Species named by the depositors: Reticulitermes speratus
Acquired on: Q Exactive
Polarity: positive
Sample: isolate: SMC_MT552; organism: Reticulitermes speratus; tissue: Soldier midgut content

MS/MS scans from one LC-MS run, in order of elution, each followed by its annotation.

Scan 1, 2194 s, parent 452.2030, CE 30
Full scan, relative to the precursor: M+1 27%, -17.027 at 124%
93.0554 999 C3H9O3+
75.0447 539 C3H7O2+
57.0344 345 C3H5O+
132.0447 301 C8H6NO+
269.0932 224
343.1287 197
417.1609 133
279.1020 110 C18H15O3+ (loss of C3H15N3O5)
112.8961 92
66.9640 90
50.9681 86
74.9175 79
64.0956 76
-> Likely formula C21H26N2O8 ([M+NH4]+, ion C21H30N3O8+). (p = 0.93).
Ranked candidates for C21H26N2O8 [M+NH4]+: 0.21 O=C(Nc1ccc(Cc2ccc(NC(=O)OCC(O)CO)cc2)cc1)OCC(O)CO (in silico) | 0.06 O=C(Nc1ccc(Cc2ccc(NC(=O)OC(CO)CO)cc2)cc1)OC(CO)CO | 0.73 something else

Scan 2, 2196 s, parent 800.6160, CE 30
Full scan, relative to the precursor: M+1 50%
184.0736 999 C5H15NO4P+
86.0971 84 C5H12N+
162.9553 64
505.0788 51
407.2425 43
233.8950 41
67.9560 38
-> Ion formula C45H87NO8P+; adduct and structure open. Likely class: Glycerophospholipids. (p = 1.00)

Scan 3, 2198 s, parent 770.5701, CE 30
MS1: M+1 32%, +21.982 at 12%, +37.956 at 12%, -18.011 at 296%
184.0737 999 C5H15NO4P+
341.3050 728
629.5560 391
95.0859 359 C7H11+
630.5413 290
67.0549 235 C5H7+
109.1018 232 C8H13+
131.0868 186 C10H11+
702.6595 182
79.0545 181 C6H7+
57.0708 178 C4H9+
114.8811 171
85.1019 168 C6H13+
83.0856 167 C6H11+
71.0860 166 C5H11+
228.1309 166
439.1368 163
342.3062 162
-> Ion formula C43H81NO8P+; adduct and structure open. Likely class: Glycerophospholipids. (p = 1.00)

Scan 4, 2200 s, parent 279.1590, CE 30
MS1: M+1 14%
149.0237 999 C8H5O3+ (loss of C8H18O)
135.9455 111
150.0269 85
153.9563 78
57.0708 70 C4H9+
179.0007 65
209.0812 56 C11H13O4+ (loss of C5H10)
191.0711 39
160.9898 39
-> Likely formula C16H22O4 ([M+H]+, ion C16H23O4+). Likely class: Benzene and substituted derivatives. (p = 1.00).
Ranked candidates for C16H22O4 [M+H]+: 0.30 Dibutyl phthalate, CCCCOC(=O)c1ccccc1C(=O)OCCCC | 0.09 Diisobutyl phthalate, CC(C)COC(=O)c1ccccc1C(=O)OCC(C)C | 0.61 something else

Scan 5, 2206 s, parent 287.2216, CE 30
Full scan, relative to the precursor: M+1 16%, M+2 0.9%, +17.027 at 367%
111.1175 999 C8H15+ (loss of C8H16O4)
69.0708 576 C5H9+
112.1208 77
55.0551 30 C4H7+
-> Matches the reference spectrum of 2,2,4-Trimethyl-1,3-pentadienol diisobutyrate. Formula C16H30O4, ion [M+H]+, structure C(OC(=O)C(C)C)(C(C)C)C(C)(C)COC(=O)C(C)C. Class: Organic acids and derivatives > Carboxylic acids and derivatives.

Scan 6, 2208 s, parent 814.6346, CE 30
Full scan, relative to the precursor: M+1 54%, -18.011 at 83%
184.0737 999 C5H15NO4P+
86.0969 78 C5H12N+
185.0780 46
146.9821 46
577.0513 37
208.0008 37
606.4476 35
232.1128 35
531.3600 34
109.1019 33
216.2477 33
794.0476 33
-> Likely formula C46H88NO8P ([M+H]+, ion C46H89NO8P+). Likely class: Glycerophospholipids. (p = 0.97)

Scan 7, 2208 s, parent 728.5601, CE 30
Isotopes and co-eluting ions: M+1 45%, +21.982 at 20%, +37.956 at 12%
337.2739 999 C21H37O3+
95.0863 333 C7H11+
81.0707 284 C6H9+
338.2784 186
67.0551 186 C5H7+
392.2963 182 C27H38NO+
69.0707 154 C5H9+
294.3168 151 C20H40N+
339.2897 148 C21H39O3+
109.1020 131 C8H13+
83.0864 122 C6H11+
121.1019 113 C9H13+
97.1018 96 C7H13+
123.1177 94 C9H15+
107.0864 93 C8H11+
57.0708 82 C4H9+
307.3008 81 C21H39O+
263.2382 77 C18H31O+
-> Ion formula C41H79NO7P+; adduct and structure open. Likely class: Glycerophospholipids. (p = 1.00)

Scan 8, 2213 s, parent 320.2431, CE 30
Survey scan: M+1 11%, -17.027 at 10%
111.1175 999 C8H15+
69.0708 250 C5H9+
129.1281 223 C8H17O+ (loss of C8H17NO4)
149.0236 125
199.1693 119 C12H23O2+ (loss of C4H11NO3)
122.9255 115
112.1208 93
-> Likely formula C16H30O5 ([M+NH4]+, ion C16H34NO5+). (p = 0.96)

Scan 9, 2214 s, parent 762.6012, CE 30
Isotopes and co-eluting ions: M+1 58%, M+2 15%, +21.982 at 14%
184.0737 999 C5H15NO4P+
185.0775 70
125.0000 43 C2H6O4P+
86.0976 36
-> [M+H]+ of PC 34:0, C42H84NO8P (rule-based lipid annotation). Only the total of carbons and double bonds is known.

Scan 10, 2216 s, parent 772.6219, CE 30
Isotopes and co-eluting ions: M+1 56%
184.0738 999 C5H15NO4P+
167.9805 73
86.0973 64 C5H12N+
185.0766 38
125.0000 31
-> [M+H]+ of PC O-36:2, C44H86NO7P (rule-based lipid annotation). Only the total of carbons and double bonds is known.

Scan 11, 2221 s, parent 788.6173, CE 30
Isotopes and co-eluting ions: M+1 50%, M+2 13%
184.0736 999 C5H15NO4P+
86.0972 62 C5H12N+
185.0772 40
-> Fragments are those of a phosphatidylcholine. Mass fits PC 36:1, C44H86NO8P, as [M+H]+. Only the total of carbons and double bonds is known.

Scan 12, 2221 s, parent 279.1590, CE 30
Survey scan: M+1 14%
149.0236 999 C8H5O3+ (loss of C8H18O)
135.9458 140
150.0272 85
153.9563 81
179.0006 76
57.0708 65 C4H9+
209.0813 52 C11H13O4+ (loss of C5H10)
160.9897 34
191.0703 32
221.0480 31
-> Likely formula C16H22O4 ([M+H]+, ion C16H23O4+). Likely class: Benzene and substituted derivatives. (p = 1.00).
Ranked candidates for C16H22O4 [M+H]+: 0.30 Dibutyl phthalate, CCCCOC(=O)c1ccccc1C(=O)OCCCC | 0.09 Diisobutyl phthalate, CC(C)COC(=O)c1ccccc1C(=O)OCC(C)C | 0.61 something else

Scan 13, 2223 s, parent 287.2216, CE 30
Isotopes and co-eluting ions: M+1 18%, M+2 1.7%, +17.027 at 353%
111.1175 999 C8H15+ (loss of C8H16O4)
69.0707 536 C5H9+
112.1208 76
-> Level 2: 2,2,4-Trimethyl-1,3-pentadienol diisobutyrate | C16H30O4 | [M+H]+ | CC(C)C(OC(=O)C(C)C)C(C)(C)COC(=O)C(C)C. Belongs to Organic acids and derivatives > Carboxylic acids and derivatives.

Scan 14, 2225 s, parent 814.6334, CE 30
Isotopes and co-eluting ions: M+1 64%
184.0737 999 C5H15NO4P+
86.0972 55 C5H12N+
109.1017 33
-> Fragments are those of a phosphatidylcholine. Mass fits PC 38:2, C46H88NO8P, as [M+H]+. Sum composition; the individual chains are not resolved.

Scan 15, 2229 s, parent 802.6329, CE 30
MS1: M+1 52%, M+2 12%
184.0738 999 C5H15NO4P+
198.0896 114 C6H17NO4P+
185.0770 50
86.0974 44 C5H12N+
-> Fragments are those of a phosphatidylcholine. Mass fits PC 37:1, C45H88NO8P, as [M+H]+. Only the total of carbons and double bonds is known.

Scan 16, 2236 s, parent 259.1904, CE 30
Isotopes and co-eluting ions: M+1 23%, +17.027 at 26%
129.0552 999 C6H9O3+ (loss of C8H18O)
147.0654 600 C6H11O4+ (loss of C8H16)
101.0603 533 C5H9O2+ (loss of C9H18O2)
111.0447 500 C6H7O2+ (loss of C8H20O2)
57.0708 234 C4H9+
174.9853 156
171.1022 126 C9H15O3+ (loss of C5H12O)
113.0604 124 C6H9O2+ (loss of C8H18O2)
185.1176 118 C10H17O3+ (loss of C4H10O)
122.9252 99
175.9624 85
130.0586 62
135.0336 54
112.0485 53
151.9604 51
55.0551 47 C4H7+
69.0706 44 C5H9+ (loss of C9H18O4)
73.8927 38
-> Likely formula C14H26O4 ([M+H]+, ion C14H27O4+). Likely class: Fatty Acyls. (p = 0.99).
Ranked candidates for C14H26O4 [M+H]+: 0.49 Diisobutyl adipate, CC(C)COC(=O)CCCCC(=O)OCC(C)C | 0.13 dibutyladipate, CCCCOC(=O)CCCCC(=O)OCCCC | 0.38 something else

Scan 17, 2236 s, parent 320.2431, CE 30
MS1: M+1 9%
111.1175 999 C8H15+
69.0708 313 C5H9+
129.1280 239 C8H17O+ (loss of C8H17NO4)
149.0237 153
199.1697 115 C12H23O2+ (loss of C4H11NO3)
112.1208 87
200.1738 42
122.9256 34
-> Likely formula C16H30O5 ([M+NH4]+, ion C16H34NO5+). (p = 0.95)

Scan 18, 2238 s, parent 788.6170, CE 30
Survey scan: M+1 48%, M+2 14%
184.0738 999 C5H15NO4P+
86.0973 66 C5H12N+
185.0775 31
-> PC 36:1, C44H86NO8P, [M+H]+; phosphatidylcholine by its class-specific fragments.

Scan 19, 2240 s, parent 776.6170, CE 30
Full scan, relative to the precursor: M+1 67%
184.0737 999 C5H15NO4P+
433.9186 49
128.9051 43
429.4664 42
86.0971 40 C5H12N+
355.2489 40 C20H35O5+
62.0330 32
-> phosphatidylcholine; PC 35:0; C43H86NO8P; [M+H]+. Sum composition; the individual chains are not resolved.

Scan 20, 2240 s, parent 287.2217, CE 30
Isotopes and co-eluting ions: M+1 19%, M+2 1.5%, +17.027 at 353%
111.1175 999 C8H15+ (loss of C8H16O4)
69.0707 562 C5H9+
112.1207 87
-> Neutral formula C16H30O4 ([M+H]+); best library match 2,2,4-Trimethyl-1,3-pentadienol diisobutyrate, SMILES CC(C)C(=O)OCC(C)(C)C(OC(=O)C(C)C)C(C)C. No standard was run, so an isomer is possible. (Organic acids and derivatives > Carboxylic acids and derivatives)
